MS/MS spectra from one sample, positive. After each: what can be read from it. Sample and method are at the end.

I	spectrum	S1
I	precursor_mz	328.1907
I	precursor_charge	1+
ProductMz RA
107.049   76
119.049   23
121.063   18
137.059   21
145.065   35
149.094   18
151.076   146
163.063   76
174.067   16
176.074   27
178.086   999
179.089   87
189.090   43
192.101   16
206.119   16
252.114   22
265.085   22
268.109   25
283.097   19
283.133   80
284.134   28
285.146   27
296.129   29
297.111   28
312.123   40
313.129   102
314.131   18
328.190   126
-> Composition C20H26NO3+; not identified further. Confidence 1.00. Eluted at 3.2 min.

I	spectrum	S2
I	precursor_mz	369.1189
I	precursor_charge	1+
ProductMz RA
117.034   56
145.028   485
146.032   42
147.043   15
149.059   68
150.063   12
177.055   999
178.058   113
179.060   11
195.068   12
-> Putatively 4-Feruloylquinic acid (C17H20O9, [M+H]+): OC(=O)C1(O)CC(O)C(OC(=O)C=Cc2ccc(O)c(OC)c2)C(O)C1 Ambiguous: 3-O-Feruloylquinic acid (COc1cc(C=CC(=O)OC2CC(O)(C(=O)O)CC(O)C2O)ccc1O) fits too. Class: Organic oxygen compounds / Organooxygen compounds. Eluted at 3.4 min.

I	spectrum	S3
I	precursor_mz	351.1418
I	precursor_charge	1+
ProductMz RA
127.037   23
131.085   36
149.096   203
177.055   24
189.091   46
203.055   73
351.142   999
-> Ion C16H24NaO7+, likely [M+Na]+ of C16H24O7; structure open. Confidence 0.98. Eluted at 3.4 min.

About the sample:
Source given for the study: food metagenome
MS platform: maXis
This injection: setting: solid material, frozen; material: Tea_herbal; extract: ethanol-water (19:1); method: C18 reverse phase UHPLC, ESI positive, Bruker maXis impact HD; food category: food_source_plant
Title: GFOP - Food - Beverage - Data set 1
